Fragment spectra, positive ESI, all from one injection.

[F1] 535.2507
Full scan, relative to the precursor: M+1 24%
86.060		10000 "C4H8NO+"
171.076		4619 "C7H11N2O3+"
143.081		4431 "C6H11N2O2+"
120.081		2708 "C8H10N+"
242.114		2062 "C10H16N3O4+"
331.162		1958
68.049		1794 "C4H6N+"
101.071		971 "C4H9N2O+"
177.103		806
161.092		752 "C6H13N2O3+"
ID: Ion C24H35N6O8+, likely [M+H]+ of C24H34N6O8; structure open. Class: Carboxylic acids and derivatives. It comes off at 8.1 min. Energy setting: 50.
Possible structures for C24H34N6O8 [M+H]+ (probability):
- CC(NC(=O)C(C)NC(=O)CNC(=O)C1CC(O)CN1C(=O)C(Cc1ccccc1)NC(=O)CN)C(=O)O (in silico): 19%
- not listed: 81%

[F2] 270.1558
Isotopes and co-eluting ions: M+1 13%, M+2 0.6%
211.108		10000 "C10H15N2O3+"
270.156		6558 "precursor"
210.124		5283 "C10H16N3O2+"
165.102		3625 "C9H13N2O+"
183.113		2981 "C9H15N2O2+"
98.060		2554 "C5H8NO+"
86.060		2274 "C4H8NO+"
141.066		1876 "C6H9N2O2+"
120.081		1428 "C8H10N+"
70.065		1404 "C4H8N+"
ID: Ion C11H20N5O3+, likely [M+H]+ of C11H19N5O3; structure open. Class: Carboxylic acids and derivatives. It comes off at 7.9 min. Energy setting: 50.
Possible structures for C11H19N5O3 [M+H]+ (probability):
- N=C(N)NCCCC1NC(=O)C2CC(O)CN2C1=O (in silico): 20%
- not listed: 80%

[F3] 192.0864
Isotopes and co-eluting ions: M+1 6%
146.082		10000 "C6H12NO3+"
88.039		6357 "C3H6NO2+"
57.033		5371 "C3H5O+"
56.049		4751 "C3H6N+"
104.071		2644 "C4H10NO2+"
146.096		2169
192.087		1772 "precursor"
164.083		1086
ID: Ion C7H14NO5+, likely [M+H]+ of C7H13NO5; structure open. Class: Carboxylic acids and derivatives. It comes off at 8.1 min. Energy setting: 50.
Possible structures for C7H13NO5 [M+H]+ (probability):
- CC1(C(=O)O)NC(CO)(CO)CO1: 34%
- not listed: 66%

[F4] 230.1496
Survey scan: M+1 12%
213.123		10000 "C10H17N2O3+"
169.097		8369 "C8H13N2O2+"
70.065		6631 "C4H8N+"
84.081		6284 "C5H10N+"
139.087		4873 "C7H11N2O+"
85.039		4653 "C3H5N2O+"
141.066		4258 "C6H9N2O2+"
230.150		3718 "precursor"
71.068		3076
55.054		3040 "C4H7+"
ID: Ion C10H20N3O3+, likely [M+H]+ of C10H19N3O3; structure open. It comes off at 8.5 min. Energy setting: 50.
Possible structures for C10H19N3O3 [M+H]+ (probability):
- CC(O)C1NC(=O)C(CCCCN)NC1=O (in silico): 13%
- not listed: 87%

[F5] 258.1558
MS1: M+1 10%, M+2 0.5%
155.081		10000 "C7H11N2O2+"
199.108		8555 "C9H15N2O3+"
98.060		7139 "C5H8NO+"
258.156		5542 "precursor"
125.071		3669 "C6H9N2O+"
214.130		3599 "C8H16N5O2+"
181.097		3118 "C9H13N2O2+"
71.049		2355 "C4H7O+"
127.086		1886 "C6H11N2O+"
70.065		1752 "C4H8N+"
ID: Ion C10H20N5O3+, likely [M+H]+ of C10H19N5O3; structure open. It comes off at 7.8 min. Energy setting: 50.
Possible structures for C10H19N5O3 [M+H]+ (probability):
- CC(O)C1NC(=O)C(CCCNC(=N)N)NC1=O (in silico): 22%
- not listed: 78%

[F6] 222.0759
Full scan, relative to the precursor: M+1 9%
222.076		10000 "precursor"
176.070		5137 "C10H10NO2+"
130.065		2063 "C9H8N+"
131.073		1689 "C9H9N+•"
194.082		1528 "C10H12NO3+"
105.070		1403 "C8H9+"
204.066		1368 "C11H10NO3+"
103.054		1304 "C8H7+"
117.057		847 "C8H7N+•"
158.060		591 "C10H8NO+"
ID: Ion C11H12NO4+, likely [M+H]+ of C11H11NO4; structure open. It comes off at 7.9 min. Energy setting: 50.

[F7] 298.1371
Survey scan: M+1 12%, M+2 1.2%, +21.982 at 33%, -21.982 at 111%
298.137		10000 "precursor"
195.110		1808 "C8H16N2NaO2+"
268.128		1714
98.021		1250 "C2H5NNaO2+"
82.026		983 "C2H5NNaO+"
164.068		529 "C7H11NNaO2+"
223.106		425 "C9H16N2NaO3+"
60.079		374
ID: Ion C11H21N3NaO5+, likely [M+Na]+ of C11H21N3O5; structure open. It comes off at 8.5 min. Energy setting: 50.
Possible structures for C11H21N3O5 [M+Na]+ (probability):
- Ser-Ile-Gly, CCC(C)C(NC(=O)C(N)CO)C(=O)NCC(=O)O: 8%
- Ser-Leu-Gly, CC(C)CC(NC(=O)C(N)CO)C(=O)NCC(=O)O: 4%
- not listed: 88%

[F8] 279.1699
86.096		10000 "C5H12N+"
166.053		6631
74.024		4785 "C2H4NO2+"
70.065		2507 "C4H8N+"
56.049		2062 "C3H6N+"
130.050		1847 "C5H8NO3+"
75.026		1749
69.070		1682 "C5H9+"
84.044		1498 "C4H6NO+"
149.026		995
ID: Composition C15H23N2O3+; not identified further. Class: Carboxylic acids and derivatives. It comes off at 8.2 min. Energy setting: 50.
Possible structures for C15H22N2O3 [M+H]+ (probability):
- H-Ile-Phe, CCC(C)C(N)C(=O)NC(Cc1ccccc1)C(=O)O: 6%
- H-Leu-Phe-OH, CC(C)CC(N)C(=O)NC(Cc1ccccc1)C(=O)O: 4%
- not listed: 90%

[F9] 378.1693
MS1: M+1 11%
70.065		10000 "C4H8N+"
72.081		9673 "C4H10N+"
84.045		3882 "C4H6NO+"
183.113		3091 "C9H15N2O2+"
201.124		2874 "C9H17N2O3+"
56.049		2273 "C3H6N+"
102.055		2037 "C4H8NO2+"
150.058		1710 "C5H12NO2S+"
133.033		1404 "C5H9O2S+"
104.053		1146 "C4H10NS+"
ID: Ion C15H28N3O6S+, likely [M+H]+ of C15H27N3O6S; structure open. It comes off at 8.0 min. Energy setting: 50.
Possible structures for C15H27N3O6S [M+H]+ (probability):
- Glu-Val-Met, CSCCC(NC(=O)C(NC(=O)C(N)CCC(=O)O)C(C)C)C(=O)O: 54%
- not listed: 46%

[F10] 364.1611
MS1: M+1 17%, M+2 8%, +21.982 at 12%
70.065		10000 "C4H8N+"
110.071		3970 "C5H8N3+"
156.077		2993 "C6H10N3O2+"
84.044		1998 "C4H6NO+"
181.097		1902 "C9H13N2O2+"
364.160		428 "precursor"
209.092		371
191.082		301
95.061		251
84.081		251
ID: Ion C16H22N5O5+, likely [M+H]+ of C16H21N5O5; structure open. Class: Polypeptides. It comes off at 8.8 min. Energy setting: 50.
Possible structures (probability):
- O=C1CCC(C(=O)N2CCCC2C(=O)NC(Cc2cnc[nH]2)C(=O)O)N1 as [M+H]+ (in silico): 17%
- NC(CCC(=O)O)C(=O)N1CCCC1C(=O)NC(Cc1cnc[nH]1)C(=O)O as [M+H-H2O]+: 8%
- O=C1CCC(C(=O)NC(CC2C=NC=N2)C(=O)N2CCCC2C(=O)O)N1 as [M+H]+: 3%
- not listed: 72%

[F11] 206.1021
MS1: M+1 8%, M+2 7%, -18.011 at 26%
86.060		10000 "C4H8NO+"
74.060		5635 "C3H8NO+"
206.103		2551 "precursor"
130.009		2437
ID: Composition C8H16NO5+; not identified further. It comes off at 8.0 min. Energy setting: 50.

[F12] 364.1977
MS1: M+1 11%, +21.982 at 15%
96.081		10000 "C6H10N+"
70.065		9233 "C4H8N+"
305.150		3735 "C16H21N2O4+"
98.096		2083 "C6H12N+"
364.198		1945 "precursor"
162.092		1293 "C10H12NO+"
136.076		1263 "C8H10NO+"
141.102		1256 "C7H13N2O+"
157.145		914 "C7H17N4+"
347.169		887
ID: Ion C17H26N5O4+, likely [M+H]+ of C17H25N5O4; structure open. Class: Carboxylic acids and derivatives. It comes off at 8.6 min. Energy setting: 50.

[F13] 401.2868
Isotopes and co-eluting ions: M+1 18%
86.096		10000 "C5H12N+"
175.119		4578 "C6H15N4O2+"
70.065		3682 "C4H8N+"
401.287		3254 "precursor"
116.070		1666 "C5H10NO2+"
199.180		1598 "C11H23N2O+"
60.056		1437
158.092		1163 "C6H12N3O2+"
271.177		1066 "C12H23N4O3+"
156.113		795 "C7H14N3O+"
ID: isoleucylleucylarginine, CCC(C)C(N)C(=O)NC(CC(C)C)C(=O)NC(CCCN=C(N)N)C(=O)O or a close isomer (C18H36N6O4, [M+H]+). Class: Polypeptides. It comes off at 7.9 min. Energy setting: 50.
Possible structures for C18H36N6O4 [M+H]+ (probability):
- leucylleucylarginine, CC(C)CC(N)C(=O)NC(CC(C)C)C(=O)NC(CCCN=C(N)N)C(=O)O: 30%
- isoleucylleucylarginine, CCC(C)C(N)C(=O)NC(CC(C)C)C(=O)NC(CCCN=C(N)N)C(=O)O: 4%
- leucylisoleucylarginine, CCC(C)C(NC(=O)C(N)CC(C)C)C(=O)NC(CCCN=C(N)N)C(=O)O: 3%
- not listed: 63%

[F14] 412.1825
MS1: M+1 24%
70.065		10000 "C4H8N+"
244.129		899 "C10H18N3O4+"
84.044		792 "C4H6NO+"
147.076		674 "C5H11N2O3+"
227.102		569 "C10H15N2O4+"
145.190		452
283.192		406
115.086		393
ID: Ion C17H26N5O7+, likely [M+H]+ of C17H25N5O7; structure open. Class: Polypeptides. It comes off at 7.9 min. Energy setting: 50.
Possible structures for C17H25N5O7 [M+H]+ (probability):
- CC(NC(=O)C1CCCN1C(=O)CNC(=O)C1CCC(=O)N1)C(=O)NCC(=O)O (in silico): 22%
- not listed: 78%

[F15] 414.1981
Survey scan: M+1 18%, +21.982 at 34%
70.065		10000 "C4H8N+"
86.060		3413 "C4H8NO+"
127.086		1926 "C6H11N2O+"
244.129		1880 "C10H18N3O4+"
171.076		1754 "C7H11N2O3+"
143.081		1753 "C6H11N2O2+"
155.082		1205 "C7H11N2O2+"
169.097		963 "C8H13N2O2+"
141.102		912 "C7H13N2O+"
226.119		482 "C10H16N3O3+"
ID: Ion C17H28N5O7+, likely [M+H]+ of C17H27N5O7; structure open. Class: Polypeptides. It comes off at 8.7 min. Energy setting: 50.
Possible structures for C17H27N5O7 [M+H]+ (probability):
- CC(NC(=O)C1CCCN1C(=O)CNC(=O)C1CC(O)CN1)C(=O)NCC(=O)O (in silico): 17%
- not listed: 83%

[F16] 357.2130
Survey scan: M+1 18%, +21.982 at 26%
84.081		10000 "C5H10N+"
72.081		7402 "C4H10N+"
130.086		3948 "C6H12NO2+"
183.113		3855 "C9H15N2O2+"
84.044		3215 "C4H6NO+"
147.113		2874 "C6H15N2O2+"
129.102		2581 "C6H13N2O+"
357.213		2244 "precursor"
138.091		739
55.054		501
ID: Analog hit: PyroGlu-Pro-Lys | NCCCCC(NC(=O)C1CCCN1C(=O)C1CCC(=O)N1)C(=O)O | [M+H]+ | delta +2.0157 | +H2. That gives C16H28N4O5 ([M+H]+). Suggests two more hydrogens (a reduced form). Treat the relationship as a lead only. It comes off at 8.5 min. Energy setting: 50.

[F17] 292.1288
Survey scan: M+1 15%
175.086		10000 "C10H11N2O+"
221.092		6826 "C11H13N2O3+"
158.060		6016 "C10H8NO+"
130.064		4546 "C9H8N+"
132.045		3164 "C8H6NO+"
98.097		2920 "C6H12N+"
70.065		1675 "C4H8N+"
157.076		1667 "C10H9N2+"
72.901		850
ID: Ion C14H18N3O4+, likely [M+H]+ of C14H17N3O4; structure open. Class: Carboxylic acids and derivatives. It comes off at 8.1 min. Energy setting: 50.
Possible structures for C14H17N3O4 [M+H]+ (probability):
- CC(N)C(=O)NC(CC1C(=O)Nc2ccccc21)C(=O)O (in silico): 6%
- CC(NC(=O)C(N)CC1C(=O)Nc2ccccc21)C(=O)O (in silico): 4%
- not listed: 90%

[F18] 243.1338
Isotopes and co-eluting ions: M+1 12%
86.096		10000 "C5H12N+"
84.044		9214 "C4H6NO+"
132.102		1685 "C6H14NO2+"
197.128		1552 "C10H17N2O2+"
129.066		1065 "C5H9N2O2+"
69.070		944 "C5H9+"
56.049		497 "C3H6N+"
98.096		414
84.080		340 "C5H10N+"
ID: Level 3: related to the [M+H]+ ion of Pyroglutamylvaline, CC(C)C(NC(=O)C1CCC(=O)N1)C(=O)O, with +CH2 (+14.0157 Da). Ion C11H19N2O4+, neutral C11H18N2O4. The scaffold is a hypothesis. It comes off at 8.7 min. Energy setting: 50.

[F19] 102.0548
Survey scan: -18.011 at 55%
56.049		10000 "C3H6N+"
102.055		1882 "precursor"
84.044		1584 "C4H6NO+"
70.968		363
99.957		330
ID: Composition C4H8NO2+; not identified further. Class: Carboxylic acids and derivatives. May be an in-source fragment. It comes off at 8.2 min. Energy setting: 50.

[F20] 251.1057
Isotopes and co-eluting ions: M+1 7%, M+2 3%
74.060		10000 "C3H8NO+"
56.049		3752 "C3H6N+"
150.058		2595 "C5H12NO2S+"
104.053		1847 "C4H10NS+"
110.071		1357
133.032		1254 "C5H9O2S+"
61.011		876 "C2H5S+"
84.044		769 "C4H6NO+"
190.053		717 "C7H12NO3S+"
157.097		449 "C7H13N2O2+"
ID: Formula C9H18N2O4S, ion [M+H]+. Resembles Thr-Met (CSCCC(NC(=O)C(N)C(C)O)C(=O)O) but not peak for peak; possibly an isomer. Class: Organic acids and derivatives / Carboxylic acids and derivatives. It comes off at 8.0 min. Energy setting: 50.

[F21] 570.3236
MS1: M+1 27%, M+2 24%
110.071		10000 "C5H8N3+"
86.096		2886 "C5H12N+"
173.129		2192 "C8H17N2O2+"
269.160		1270
239.114		1118 "C10H15N4O3+"
167.093		670 "C7H11N4O+"
70.065		669 "C4H8N+"
128.107		599 "C7H14NO+"
83.061		587 "C4H7N2+"
201.124		532 "C9H17N2O3+"
ID: Composition C25H44N7O8+; not identified further. Class: Carboxylic acids and derivatives. It comes off at 7.9 min. Energy setting: 50.

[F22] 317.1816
86.096		10000 "C5H12N+"
130.050		9028 "C5H8NO3+"
72.081		7949 "C4H10N+"
147.077		4822 "C5H11N2O3+"
84.044		4490 "C4H6NO+"
143.118		4268 "C7H15N2O+"
70.065		3779 "C4H8N+"
175.118		3743 "C6H15N4O2+"
274.189		3125
115.087		2283 "C5H11N2O+"
ID: Ion C13H25N4O5+, likely [M+H]+ of C13H24N4O5; structure open. It comes off at 8.6 min. Energy setting: 50.

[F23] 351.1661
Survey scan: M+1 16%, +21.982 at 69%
120.081		10000 "C8H10N+"
130.050		6250 "C5H8NO3+"
84.044		4585 "C4H6NO+"
177.103		2515 "C10H13N2O+"
147.076		2201 "C5H11N2O3+"
104.034		875 "C3H6NO3+"
ID: Ion C16H23N4O5+, likely [M+H]+ of C16H22N4O5; structure open. It comes off at 8.6 min. Energy setting: 50.
Possible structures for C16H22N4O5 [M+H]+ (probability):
- Gly-Phe-Gln, NCC(=O)NC(Cc1ccccc1)C(=O)NC(CCC(N)=O)C(=O)O: 15%
- Phe-Gly-Gln, NC(=O)CCC(NC(=O)CNC(=O)C(N)Cc1ccccc1)C(=O)O: 6%
- not listed: 79%

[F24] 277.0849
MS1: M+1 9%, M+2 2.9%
84.044		10000 "C4H6NO+"
213.087		6704 "C9H13N2O4+"
130.050		3022 "C5H8NO3+"
56.049		2866 "C3H6N+"
167.082		1449 "C8H11N2O2+"
74.024		1185 "C2H4NO2+"
195.077		970 "C9H11N2O3+"
84.081		817 "C5H10N+"
166.053		768 "C5H12NO3S+"
102.055		354
ID: Composition C10H17N2O5S+; not identified further. Class: Carboxylic acids and derivatives. It comes off at 8.1 min. Energy setting: 50.

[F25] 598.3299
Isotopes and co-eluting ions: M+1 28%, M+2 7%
598.330		10000 "precursor"
72.081		8760 "C4H10N+"
70.065		6924 "C4H8N+"
379.209		2256 "C17H27N6O4+"
112.087		1959 "C5H10N3+"
129.102		1879 "C6H13N2O+"
268.141		1600 "C11H18N5O3+"
84.044		1442 "C4H6NO+"
152.081		1420 "C7H10N3O+"
115.087		1254 "C5H11N2O+"
ID: Ion C25H44N9O8+, likely [M+H]+ of C25H43N9O8; structure open. Class: Polypeptides. It comes off at 8.0 min. Energy setting: 50.
Possible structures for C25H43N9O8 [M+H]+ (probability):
- CC(C)C(NC(=O)CNC(=O)C(CCCNC(=N)N)NC(=O)C1CCC(=O)N1)C(=O)NC(C(=O)NCC(=O)O)C(C)C (in silico): 22%
- not listed: 78%

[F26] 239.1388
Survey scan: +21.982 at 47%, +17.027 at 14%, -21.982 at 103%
98.060		10000 "C5H8NO+"
70.065		3374 "C4H8N+"
126.055		1892 "C6H8NO2+"
110.072		1394
115.111		1337 "C7H15O+"
ID: Composition C12H19N2O3+; not identified further. It comes off at 8.2 min. Energy setting: 50.
Possible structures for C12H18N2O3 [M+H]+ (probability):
- O=C1CCCN1CC(=O)N1CC(O)(C2CC2)C1: 13%
- not listed: 87%

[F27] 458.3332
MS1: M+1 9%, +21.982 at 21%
84.081		10000 "C5H10N+"
129.102		4993 "C6H13N2O+"
86.096		3284 "C5H12N+"
72.081		1400 "C4H10N+"
70.065		894 "C4H8N+"
110.072		528 "C5H8N3+"
138.128		500 "C9H16N+"
96.023		399
ID: Composition C22H44N5O5+; not identified further. Class: Polypeptides. It comes off at 8.7 min. Energy setting: 50.

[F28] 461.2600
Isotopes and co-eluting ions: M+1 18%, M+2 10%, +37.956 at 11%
86.096		10000 "C5H12N+"
72.081		4126 "C4H10N+"
74.060		2678 "C3H8NO+"
84.081		1785 "C5H10N+"
185.166		1462
390.650		1455
148.060		1418 "C5H10NO4+"
350.215		1339
115.926		1298
448.135		1158
ID: Ion C20H37N4O8+, likely [M+H]+ of C20H36N4O8; structure open. Class: Polypeptides. It comes off at 7.9 min. Energy setting: 50.

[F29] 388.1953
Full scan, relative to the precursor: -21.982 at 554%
178.059		10000 "C6H9N3NaO2+"
291.143		9551 "C12H20N4NaO3+"
86.096		5996 "C5H12N+"
324.152		5796
195.110		5039 "C8H16N2NaO2+"
188.042		2678
72.081		2522 "C4H10N+"
69.888		2024
70.065		1841 "C4H8N+"
178.030		1761
ID: Ion C17H27N5NaO4+, likely [M+Na]+ of C17H27N5O4; structure open. It comes off at 8.7 min. Energy setting: 50.
Possible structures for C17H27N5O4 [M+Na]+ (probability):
- CCC(C)C(N)C(=O)NC(Cc1cnc[nH]1)C(=O)N1CCCC1C(=O)O: 16%
- CC(C)CC(N)C(=O)NC(Cc1cnc[nH]1)C(=O)N1CCCC1C(=O)O: 6%
- not listed: 78%

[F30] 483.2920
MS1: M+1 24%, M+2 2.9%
110.071		10000 "C5H8N3+"
86.096		2351 "C5H12N+"
269.161		1644 "C12H21N4O3+"
239.113		696 "C10H15N4O3+"
83.060		614 "C4H7N2+"
223.155		600 "C11H19N4O+"
156.077		568 "C6H10N3O2+"
370.207		504
122.071		488 "C6H8N3+"
95.060		482 "C5H7N2+"
ID: Ion C22H39N6O6+, likely [M+H]+ of C22H38N6O6; structure open. Class: Polypeptides. It comes off at 7.9 min. Energy setting: 50.

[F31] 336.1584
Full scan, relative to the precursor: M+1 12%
74.060		10000 "C3H8NO+"
56.049		7710 "C3H6N+"
169.134		3674 "C9H17N2O+"
86.096		2544 "C5H12N+"
233.132		2432 "C10H21N2O2S+"
84.081		1705 "C5H10N+"
96.081		1522 "C6H10N+"
141.102		1423 "C7H13N2O+"
120.081		1252 "C8H10N+"
124.112		1148 "C8H14N+"
ID: Ion C13H26N3O5S+, likely [M+H]+ of C13H25N3O5S; structure open. Class: Polypeptides. It comes off at 8.2 min. Energy setting: 50.

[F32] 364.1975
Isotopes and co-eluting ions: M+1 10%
96.081		10000 "C6H10N+"
70.065		7798 "C4H8N+"
305.150		3142 "C16H21N2O4+"
98.097		2607 "C6H12N+"
162.091		2578 "C10H12NO+"
364.198		2035 "precursor"
141.102		1764 "C7H13N2O+"
157.145		1256 "C7H17N4+"
72.081		1207 "C4H10N+"
136.076		1113 "C8H10NO+"
ID: Ion C17H26N5O4+, likely [M+H]+ of C17H25N5O4; structure open. Class: Carboxylic acids and derivatives. It comes off at 8.0 min. Energy setting: 50.

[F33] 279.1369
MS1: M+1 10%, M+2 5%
86.096		10000 "C5H12N+"
166.053		6562 "C5H12NO3S+"
74.024		5063 "C2H4NO2+"
70.065		2205 "C4H8N+"
56.049		1884 "C3H6N+"
69.070		1749 "C5H9+"
130.050		1702 "C5H8NO3+"
75.026		1670
84.044		1376 "C4H6NO+"
149.027		1099 "C5H9O3S+"
ID: Ion C11H23N2O4S+, likely [M+H]+ of C11H22N2O4S; structure open. Class: Carboxylic acids and derivatives. It comes off at 8.2 min. Energy setting: 50.
Possible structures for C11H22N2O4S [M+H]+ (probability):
- Ile-Met(O), CCC(C)C(N)C(=O)NC(CC[S+](C)[O-])C(=O)O: 32%
- CC(C)CC(N)C(=O)NC(CCS(C)=O)C(=O)O: 9%
- not listed: 59%

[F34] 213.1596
70.065		10000 "C4H8N+"
116.071		1130 "C5H10NO2+"
86.096		500 "C5H12N+"
72.081		252
ID: Composition C11H21N2O2+; not identified further. It comes off at 7.9 min. Energy setting: 50.

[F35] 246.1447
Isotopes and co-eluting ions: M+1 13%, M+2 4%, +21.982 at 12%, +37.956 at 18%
72.081		10000 "C4H10N+"
129.102		5854 "C6H13N2O+"
86.096		5083 "C5H12N+"
84.081		2126 "C5H10N+"
87.100		1964
70.065		1279 "C4H8N+"
ID: Ion C10H20N3O4+, likely [M+H]+ of C10H19N3O4; structure open. Class: Carboxylic acids and derivatives. It comes off at 7.8 min. Energy setting: 50.

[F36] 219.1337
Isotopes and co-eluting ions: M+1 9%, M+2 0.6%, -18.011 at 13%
86.096		10000 "C5H12N+"
69.070		1554 "C5H9+"
74.060		823 "C3H8NO+"
60.044		521 "C2H6NO+"
72.081		414 "C4H10N+"
56.049		266
ID: Ion C9H19N2O4+, likely [M+H]+ of C9H18N2O4; structure open. Class: Carboxylic acids and derivatives. It comes off at 8.6 min. Energy setting: 50.
Possible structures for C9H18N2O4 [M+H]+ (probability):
- isoleucylserine, CCC(C)C(N)C(=O)NC(CO)C(=O)O: 26%
- Leu-Ser, CC(C)CC(N)C(=O)NC(CO)C(=O)O: 6%
- not listed: 68%

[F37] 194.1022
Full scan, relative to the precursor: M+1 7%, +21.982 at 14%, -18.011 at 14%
44.049		10000 "C2H6N+"
56.049		8218 "C3H6N+"
102.055		6909 "C4H8NO2+"
57.033		6567 "C3H5O+"
148.097		6309 "C6H14NO3+"
74.060		4231 "C3H8NO+"
90.055		4009 "C3H8NO2+"
82.065		2854 "C5H8N+"
120.909		1788
128.070		1674 "C6H10NO2+"
ID: Ion C7H16NO5+, likely [M+H]+ of C7H15NO5; structure open. Class: Carboxylic acids and derivatives. It comes off at 8.6 min. Energy setting: 50.
Possible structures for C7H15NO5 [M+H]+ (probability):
- CC(NCC(O)C(O)CO)C(=O)O: 32%
- CC(NC(CO)(CO)CO)C(=O)O: 16%
- CC(O)C(=O)NC(CO)(CO)CO: 4%
- not listed: 48%

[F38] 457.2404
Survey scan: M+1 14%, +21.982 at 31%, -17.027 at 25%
110.071		10000 "C5H8N3+"
156.077		8340 "C6H10N3O2+"
86.096		4417 "C5H12N+"
173.129		2898 "C8H17N2O2+"
70.065		1715 "C4H8N+"
257.125		1208 "C12H19NO5+•"
70.947		1078
60.905		951
ID: Ion C19H33N6O7+, likely [M+H]+ of C19H32N6O7; structure open. Class: Polypeptides. It comes off at 8.7 min. Energy setting: 50.
Possible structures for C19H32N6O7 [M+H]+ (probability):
- CC(C)CC(NC(=O)C(N)CO)C(=O)NC(C(=O)NC(Cc1cnc[nH]1)C(=O)O)C(C)O (in silico): 7%
- CCC(C)C(NC(=O)C(N)CO)C(=O)NC(C(=O)NC(Cc1cnc[nH]1)C(=O)O)C(C)O (in silico): 6%
- not listed: 87%

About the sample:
Species: Escherichia coli
MS platform: Thermo Orbitrap Exploris 240
Sample metadata: strain: clinical isolate; treatment: untreated growth control; material: culture supernatant; time: 4 h
Title: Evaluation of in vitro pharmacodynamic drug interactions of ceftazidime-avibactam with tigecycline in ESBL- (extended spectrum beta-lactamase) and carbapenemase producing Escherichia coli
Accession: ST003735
